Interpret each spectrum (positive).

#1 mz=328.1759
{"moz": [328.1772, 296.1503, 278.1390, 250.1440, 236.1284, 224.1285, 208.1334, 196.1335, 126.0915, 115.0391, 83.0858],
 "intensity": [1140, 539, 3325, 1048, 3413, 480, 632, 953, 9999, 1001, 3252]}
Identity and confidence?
The ion is C16H26NO6+. Confidence 0.96. Elutes at 383 s.
Fragment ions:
- m/z 83.0858 C6H11+
- m/z 115.0391 C5H7O3+
- m/z 126.0915 C7H12NO+
- m/z 196.1335 C11H18NO2+
- m/z 208.1334 C12H18NO2+
- m/z 224.1285 C12H18NO3+
- m/z 236.1284 C13H18NO3+ (C3H8O3 lost)
- m/z 250.1440 C14H20NO3+ (C2H6O3 lost)
- m/z 278.1390 C15H20NO4+ (CH6O2 lost)
- m/z 296.1503 C15H22NO5+ (CH4O lost)
- m/z 328.1772 C16H26NO6+ precursor

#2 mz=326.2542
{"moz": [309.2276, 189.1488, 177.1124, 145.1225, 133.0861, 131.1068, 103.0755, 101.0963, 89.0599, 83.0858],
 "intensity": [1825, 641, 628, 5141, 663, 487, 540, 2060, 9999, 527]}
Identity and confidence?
Likely formula C15H32O6 ([M+NH4]+, ion C15H36NO6+). Class: Organooxygen compounds. Confidence 0.99. Elutes at 385 s.
Candidates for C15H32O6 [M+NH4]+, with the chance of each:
- CCCCOCCOCCOCCOCCOCCCO (in silico), p=0.09
- CCCCOCCOCCOCCOCCOCC(C)O (in silico), p=0.03
- something else, p=0.88
Fragment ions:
- m/z 83.0858 C6H11+
- m/z 89.0599 C4H9O2+
- m/z 101.0963 C6H13O+
- m/z 103.0755 C5H11O2+
- m/z 131.1068 C7H15O2+
- m/z 145.1225 C8H17O2+
- m/z 177.1124 C8H17O4+
- m/z 309.2276 C15H33O6+ (NH3 lost)

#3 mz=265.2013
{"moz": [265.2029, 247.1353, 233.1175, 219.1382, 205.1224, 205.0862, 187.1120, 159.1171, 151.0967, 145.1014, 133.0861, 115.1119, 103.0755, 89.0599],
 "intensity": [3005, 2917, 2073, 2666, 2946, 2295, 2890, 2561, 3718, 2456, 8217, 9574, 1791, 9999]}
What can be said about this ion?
Likely formula C13H28O5 ([M+H]+, ion C13H29O5+). Class: Organooxygen compounds. Confidence 0.99. Elutes at 386 s.
Candidates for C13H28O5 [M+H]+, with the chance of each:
- 2-[2-[2-(1-butoxypropan-2-yloxy)ethoxy]ethoxy]ethanol, CCCCOCC(C)OCCOCCOCCO, p=0.10
- CCCCOCCCOCCOCCOCCO (in silico), p=0.03
- something else, p=0.87
Fragment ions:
- m/z 89.0599 C4H9O2+
- m/z 103.0755 C5H11O2+
- m/z 115.1119 C7H15O+
- m/z 145.1014 C11H13+
- m/z 151.0967 C6H15O4+
- m/z 265.2029 C13H29O5+ precursor

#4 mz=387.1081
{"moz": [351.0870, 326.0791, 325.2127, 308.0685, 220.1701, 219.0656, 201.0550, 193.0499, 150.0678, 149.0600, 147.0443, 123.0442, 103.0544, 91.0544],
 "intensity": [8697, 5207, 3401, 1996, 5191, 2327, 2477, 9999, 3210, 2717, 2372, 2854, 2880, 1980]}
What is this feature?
Likely formula C20H18O8 ([M+H]+, ion C20H19O8+). Confidence 0.77. Elutes at 387 s.
Fragment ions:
- m/z 91.0544 C7H7+
- m/z 103.0544 C8H7+
- m/z 123.0442 C7H7O2+
- m/z 147.0443 C9H7O2+
- m/z 149.0600 C9H9O2+
- m/z 150.0678 C9H10O2+•
- m/z 193.0499 C10H9O4+
- m/z 201.0550 C12H9O3+
- m/z 219.0656 C12H11O4+
- m/z 308.0685 C18H12O5+•
- m/z 326.0791 C18H14O6+•
- m/z 351.0870 C20H15O6+ (2 H2O lost)

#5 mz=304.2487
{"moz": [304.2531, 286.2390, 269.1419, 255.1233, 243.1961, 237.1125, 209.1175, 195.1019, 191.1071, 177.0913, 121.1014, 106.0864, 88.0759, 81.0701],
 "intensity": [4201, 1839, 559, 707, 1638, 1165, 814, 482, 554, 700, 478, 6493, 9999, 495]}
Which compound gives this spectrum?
Likely formula C16H33NO4 ([M+H]+, ion C16H34NO4+). Confidence 0.98. Elutes at 388 s.
Candidates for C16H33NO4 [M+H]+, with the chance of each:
- O=C(CCCCCCCCCCCO)N(CCO)CCO (in silico), p=0.09
- O=C(CCCCCCCCCCCO)OCCNCCO (in silico), p=0.03
- something else, p=0.88
Fragment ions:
- m/z 81.0701 C6H9+
- m/z 88.0759 C4H10NO+
- m/z 106.0864 C4H12NO2+
- m/z 121.1014 C9H13+
- m/z 243.1961 C14H27O3+ (C2H7NO lost)
- m/z 286.2390 C16H32NO3+ (H2O lost)

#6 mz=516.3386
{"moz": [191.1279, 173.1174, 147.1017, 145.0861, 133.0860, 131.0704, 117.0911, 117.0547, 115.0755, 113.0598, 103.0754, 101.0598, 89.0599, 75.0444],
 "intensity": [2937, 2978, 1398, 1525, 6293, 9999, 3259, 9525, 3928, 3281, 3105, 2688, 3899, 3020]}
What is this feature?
Likely formula C23H46O11 ([M+NH4]+, ion C23H50NO11+). Confidence 0.98. Elutes at 388 s.
Fragment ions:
- m/z 75.0444 C3H7O2+
- m/z 89.0599 C4H9O2+
- m/z 101.0598 C5H9O2+
- m/z 103.0754 C5H11O2+
- m/z 113.0598 C6H9O2+
- m/z 115.0755 C6H11O2+
- m/z 117.0547 C5H9O3+
- m/z 117.0911 C6H13O2+
- m/z 131.0704 C6H11O3+
- m/z 145.0861 C7H13O3+
- m/z 147.1017 C7H15O3+
- m/z 173.1174 C9H17O3+
- m/z 191.1279 C9H19O4+

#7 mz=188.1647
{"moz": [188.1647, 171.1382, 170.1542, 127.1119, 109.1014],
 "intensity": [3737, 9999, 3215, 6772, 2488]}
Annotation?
The ion is C10H22NO2+. Confidence 1.00. Elutes at 389 s.
Fragment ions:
- m/z 109.1014 C8H13+ (C2H9NO2 lost)
- m/z 127.1119 C8H15O+ (C2H7NO lost)
- m/z 170.1542 C10H20NO+ (H2O lost)
- m/z 171.1382 C10H19O2+ (NH3 lost)
- m/z 188.1647 C10H22NO2+ precursor

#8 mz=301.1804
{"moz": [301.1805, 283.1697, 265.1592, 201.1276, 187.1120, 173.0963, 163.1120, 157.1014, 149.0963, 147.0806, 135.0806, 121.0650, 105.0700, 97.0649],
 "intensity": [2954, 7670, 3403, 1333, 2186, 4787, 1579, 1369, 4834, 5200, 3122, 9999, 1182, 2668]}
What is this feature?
Likely formula C19H24O3 ([M+H]+, ion C19H25O3+). Class: Steroids and steroid derivatives. Confidence 0.98. Elutes at 390 s.
Candidates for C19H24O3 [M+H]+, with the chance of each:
- CC12C=CC(=O)C=C1CCC1C2C(O)CC2(C)C(=O)CCC12, p=0.15
- CC12C=CC(=O)CC1=CC(O)C1C2CCC2(C)C(=O)CCC12, p=0.04
- CC12C=CC(=O)C=C1CCC1C2CC(O)C2(C)C(=O)CCC12, p=0.03
- 14-Hydroxyandrosta-1,4-diene-3,17-dione, CC12C=CC(=O)C=C1CCC1C2CCC2(C)C(=O)CCC12O, p=0.03
- something else, p=0.75
Fragment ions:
- m/z 97.0649 C6H9O+
- m/z 105.0700 C8H9+
- m/z 121.0650 C8H9O+
- m/z 135.0806 C9H11O+
- m/z 147.0806 C10H11O+
- m/z 149.0963 C10H13O+
- m/z 157.1014 C12H13+
- m/z 163.1120 C11H15O+
- m/z 173.0963 C12H13O+
- m/z 187.1120 C13H15O+
- m/z 201.1276 C14H17O+
- m/z 265.1592 C19H21O+ (2 H2O lost)
- m/z 283.1697 C19H23O2+ (H2O lost)
- m/z 301.1805 C19H25O3+ precursor

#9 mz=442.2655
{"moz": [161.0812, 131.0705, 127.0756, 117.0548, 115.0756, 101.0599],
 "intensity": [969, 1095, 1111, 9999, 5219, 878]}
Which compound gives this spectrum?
Likely formula C19H36O10 ([M+NH4]+, ion C19H40NO10+). Class: Carboxylic acids and derivatives. Confidence 0.95. Elutes at 390 s.
Candidates, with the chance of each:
- C=COCCOCCOCCOCCOCCOCCOCCOCC(=O)OC as [M+NH4]+, p=0.46
- NCCOCCOCCOCCOCCOCCOCCOCCOCCC(=O)O as [M+H]+, p=0.06
- C=COCCOCCOCCOCCOCCOCCOCCOCCC(=O)O as [M+NH4]+, p=0.04
- COC(=O)COCCOCCOCCOCCOCCOCCOCCOCCN as [M+H]+, p=0.04
- COC(=O)COCCOCCOCCOCCOCCOCC(=O)OC(C)(C)C as [M+NH4]+, p=0.03
- something else, p=0.37
Fragment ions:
- m/z 101.0599 C5H9O2+
- m/z 115.0756 C6H11O2+
- m/z 117.0548 C5H9O3+
- m/z 127.0756 C7H11O2+
- m/z 131.0705 C6H11O3+
- m/z 161.0812 C7H13O4+

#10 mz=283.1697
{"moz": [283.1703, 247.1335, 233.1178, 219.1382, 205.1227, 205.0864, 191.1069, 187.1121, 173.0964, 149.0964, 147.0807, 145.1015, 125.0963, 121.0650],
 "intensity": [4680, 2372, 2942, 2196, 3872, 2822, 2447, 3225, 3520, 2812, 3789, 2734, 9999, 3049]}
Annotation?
The ion is C19H23O2+. Class: Steroids and steroid derivatives. Confidence 1.00. Elutes at 392 s.
Candidates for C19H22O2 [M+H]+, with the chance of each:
- CC12C=CC(=O)C=C1CCC1C2=CCC2(C)C(=O)CCC12, p=0.19
- something else, p=0.81
Fragment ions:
- m/z 121.0650 C8H9O+
- m/z 125.0963 C8H13O+
- m/z 145.1015 C11H13+
- m/z 147.0807 C10H11O+
- m/z 149.0964 C10H13O+
- m/z 173.0964 C12H13O+
- m/z 187.1121 C13H15O+ (C6H8O lost)
- m/z 191.1069 C12H15O2+ (C7H8 lost)
- m/z 205.1227 C13H17O2+ (C6H6 lost)
- m/z 219.1382 C14H19O2+ (C5H4 lost)
- m/z 283.1703 C19H23O2+ precursor

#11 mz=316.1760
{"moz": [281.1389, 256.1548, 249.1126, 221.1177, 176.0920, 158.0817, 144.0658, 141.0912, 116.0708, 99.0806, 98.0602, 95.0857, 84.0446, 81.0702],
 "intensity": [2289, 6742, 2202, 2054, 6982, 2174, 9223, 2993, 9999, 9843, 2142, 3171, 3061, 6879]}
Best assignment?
The ion is C15H26NO6+. Confidence 0.97. Elutes at 392 s.
Fragment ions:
- m/z 81.0702 C6H9+
- m/z 84.0446 C4H6NO+
- m/z 95.0857 C7H11+
- m/z 98.0602 C5H8NO+
- m/z 99.0806 C6H11O+
- m/z 116.0708 C5H10NO2+
- m/z 141.0912 C8H13O2+
- m/z 144.0658 C6H10NO3+
- m/z 158.0817 C7H12NO3+
- m/z 176.0920 C7H14NO4+
- m/z 221.1177 C13H17O3+ (C2H9NO3 lost)
- m/z 249.1126 C14H17O4+ (CH9NO2 lost)
- m/z 256.1548 C13H22NO4+ (C2H4O2 lost)
- m/z 281.1389 C15H21O5+ (H2O + NH3 lost)

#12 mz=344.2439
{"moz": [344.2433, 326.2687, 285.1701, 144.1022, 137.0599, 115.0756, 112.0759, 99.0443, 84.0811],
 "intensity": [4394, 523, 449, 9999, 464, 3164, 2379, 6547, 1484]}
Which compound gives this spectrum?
The ion is C18H34NO5+. Confidence 0.97. Elutes at 392 s.
Fragment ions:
- m/z 84.0811 C5H10N+
- m/z 99.0443 C5H7O2+
- m/z 112.0759 C6H10NO+
- m/z 115.0756 C6H11O2+
- m/z 137.0599 C8H9O2+
- m/z 144.1022 C7H14NO2+
- m/z 285.1701 C15H25O5+ (C3H9N lost)
- m/z 344.2433 C18H34NO5+ precursor

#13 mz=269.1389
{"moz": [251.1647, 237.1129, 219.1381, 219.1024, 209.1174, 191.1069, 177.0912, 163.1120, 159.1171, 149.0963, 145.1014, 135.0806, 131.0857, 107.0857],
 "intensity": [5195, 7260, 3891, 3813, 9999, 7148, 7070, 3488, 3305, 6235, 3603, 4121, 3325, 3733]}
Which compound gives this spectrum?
The ion is C14H21O5+. Confidence 1.00. Elutes at 393 s.
Fragment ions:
- m/z 107.0857 C8H11+
- m/z 131.0857 C10H11+
- m/z 135.0806 C9H11O+
- m/z 145.1014 C11H13+
- m/z 149.0963 C10H13O+
- m/z 159.1171 C12H15+
- m/z 163.1120 C11H15O+
- m/z 177.0912 C11H13O2+ (C3H8O3 lost)
- m/z 191.1069 C12H15O2+ (C2H6O3 lost)
- m/z 209.1174 C12H17O3+ (C2H4O2 lost)
- m/z 219.1024 C13H15O3+ (CH6O2 lost)
- m/z 237.1129 C13H17O4+ (CH4O lost)

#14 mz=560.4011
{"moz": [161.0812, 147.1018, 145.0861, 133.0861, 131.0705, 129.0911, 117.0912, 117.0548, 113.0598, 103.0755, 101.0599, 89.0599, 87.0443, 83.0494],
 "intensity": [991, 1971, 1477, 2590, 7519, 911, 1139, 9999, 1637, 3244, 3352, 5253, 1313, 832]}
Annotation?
Likely formula C26H54O11 ([M+NH4]+, ion C26H58NO11+). Confidence 0.98. Elutes at 394 s.
Fragment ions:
- m/z 83.0494 C5H7O+
- m/z 87.0443 C4H7O2+
- m/z 89.0599 C4H9O2+
- m/z 101.0599 C5H9O2+
- m/z 103.0755 C5H11O2+
- m/z 113.0598 C6H9O2+
- m/z 117.0548 C5H9O3+
- m/z 117.0912 C6H13O2+
- m/z 129.0911 C7H13O2+
- m/z 131.0705 C6H11O3+
- m/z 145.0861 C7H13O3+
- m/z 147.1018 C7H15O3+
- m/z 161.0812 C7H13O4+

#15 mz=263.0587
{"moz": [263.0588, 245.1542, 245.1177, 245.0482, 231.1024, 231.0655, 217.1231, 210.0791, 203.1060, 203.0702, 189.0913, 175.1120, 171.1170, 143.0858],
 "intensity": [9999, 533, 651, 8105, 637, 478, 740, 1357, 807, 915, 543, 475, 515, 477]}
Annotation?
[M+H]+ of C13H11ClN2O2: Clonixin, Cc1c(Cl)cccc1Nc1ncccc1C(=O)O, or an isomer much like it. Confidence 0.95. Elutes at 396 s.
Candidates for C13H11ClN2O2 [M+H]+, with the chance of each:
- Clonixin, Cc1c(Cl)cccc1Nc1ncccc1C(=O)O, p=0.49
- something else, p=0.51
Fragment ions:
- m/z 143.0858 C11H11+
- m/z 210.0791 C13H10N2O+•
- m/z 245.0482 C13H10ClN2O+ (H2O lost)
- m/z 263.0588 C13H12ClN2O2+ precursor

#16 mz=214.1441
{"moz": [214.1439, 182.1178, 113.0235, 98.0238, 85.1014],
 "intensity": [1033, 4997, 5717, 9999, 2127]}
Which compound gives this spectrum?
The ion is C11H20NO3+. Class: Fatty Acyls. Confidence 1.00. Elutes at 397 s.
Fragment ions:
- m/z 85.1014 C6H13+
- m/z 98.0238 C4H4NO2+
- m/z 113.0235 C5H5O3+
- m/z 182.1178 C10H16NO2+ (CH4O lost)
- m/z 214.1439 C11H20NO3+ precursor

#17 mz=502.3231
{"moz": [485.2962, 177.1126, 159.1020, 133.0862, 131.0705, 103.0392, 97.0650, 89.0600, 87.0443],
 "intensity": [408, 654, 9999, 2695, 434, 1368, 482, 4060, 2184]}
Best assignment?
Likely formula C22H44O11 ([M+NH4]+, ion C22H48NO11+). Confidence 0.99. Elutes at 398 s.
Candidates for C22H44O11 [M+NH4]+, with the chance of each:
- CCCCOC(=O)COCCOCCOCCOCCOCCOCCOCCOCCO (in silico), p=0.14
- C=COCCOCCOCCOCCOCCOCCOCCOCCOCCOCCO, p=0.04
- something else, p=0.82
Fragment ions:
- m/z 87.0443 C4H7O2+
- m/z 89.0600 C4H9O2+
- m/z 97.0650 C6H9O+
- m/z 103.0392 C4H7O3+
- m/z 131.0705 C6H11O3+
- m/z 159.1020 C8H15O3+
- m/z 177.1126 C8H17O4+
- m/z 485.2962 C22H45O11+ (NH3 lost)

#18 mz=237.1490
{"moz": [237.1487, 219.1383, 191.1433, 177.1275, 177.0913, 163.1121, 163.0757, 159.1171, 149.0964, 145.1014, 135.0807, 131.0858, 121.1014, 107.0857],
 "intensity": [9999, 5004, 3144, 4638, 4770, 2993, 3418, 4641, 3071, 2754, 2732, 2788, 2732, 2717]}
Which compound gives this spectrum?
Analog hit: Walleminone | C=C1CC(O)C(O)C(C)C(=O)CC2C1CC2(C)C | [M+H-H2O]+ | delta +1.9793 | +O -CH2. (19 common, 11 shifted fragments) That gives C14H21O3+. The formula is firmer than the structure. Elutes at 400 s.
Fragment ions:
- m/z 107.0857 C8H11+
- m/z 121.1014 C9H13+
- m/z 131.0858 C10H11+
- m/z 135.0807 C9H11O+
- m/z 145.1014 C11H13+ (C3H8O3 lost)
- m/z 149.0964 C10H13O+ (C4H8O2 lost)
- m/z 159.1171 C12H15+ (C2H6O3 lost)
- m/z 163.0757 C10H11O2+ (C4H10O lost)
- m/z 163.1121 C11H15O+ (C3H6O2 lost)
- m/z 177.0913 C11H13O2+ (C3H8O lost)
- m/z 177.1275 C12H17O+ (C2H4O2 lost)
- m/z 191.1433 C13H19O+ (CH2O2 lost)
- m/z 219.1383 C14H19O2+ (H2O lost)
- m/z 237.1487 C14H21O3+ precursor

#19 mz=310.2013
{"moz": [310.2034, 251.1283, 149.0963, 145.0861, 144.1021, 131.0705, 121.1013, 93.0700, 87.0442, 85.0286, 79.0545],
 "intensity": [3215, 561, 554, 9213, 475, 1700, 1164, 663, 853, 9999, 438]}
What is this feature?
acylcarnitine; CAR 10:3; C17H27NO4; [M+H]+. Double-bond position and branching are not determined. Elutes at 404 s.
Fragment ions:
- m/z 79.0545 C6H7+
- m/z 85.0286 C4H5O2+
- m/z 87.0442 C4H7O2+
- m/z 93.0700 C7H9+
- m/z 121.1013 C9H13+
- m/z 131.0705 C6H11O3+
- m/z 144.1021 C7H14NO2+
- m/z 145.0861 C7H13O3+
- m/z 149.0963 C10H13O+
- m/z 251.1283 C14H19O4+ (C3H9N lost)
- m/z 310.2034 C17H28NO4+ precursor

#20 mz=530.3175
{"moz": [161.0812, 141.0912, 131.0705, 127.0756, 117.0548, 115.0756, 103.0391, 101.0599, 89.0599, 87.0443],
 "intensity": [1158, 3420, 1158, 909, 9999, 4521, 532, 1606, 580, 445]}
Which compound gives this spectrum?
Likely formula C23H44O12 ([M+NH4]+, ion C23H48NO12+). Confidence 0.99. Elutes at 404 s.
Candidates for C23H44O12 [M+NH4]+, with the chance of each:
- C=COCCOCCOCCOCCOCCOCCOCCOCCOCCOCC(=O)OC, p=0.17
- something else, p=0.83
Fragment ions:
- m/z 87.0443 C4H7O2+
- m/z 89.0599 C4H9O2+
- m/z 101.0599 C5H9O2+
- m/z 103.0391 C4H7O3+
- m/z 115.0756 C6H11O2+
- m/z 117.0548 C5H9O3+
- m/z 127.0756 C7H11O2+
- m/z 131.0705 C6H11O3+
- m/z 141.0912 C8H13O2+
- m/z 161.0812 C7H13O4+

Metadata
Source given for the study: environmental samples
MS platform: Q Exactive
Material: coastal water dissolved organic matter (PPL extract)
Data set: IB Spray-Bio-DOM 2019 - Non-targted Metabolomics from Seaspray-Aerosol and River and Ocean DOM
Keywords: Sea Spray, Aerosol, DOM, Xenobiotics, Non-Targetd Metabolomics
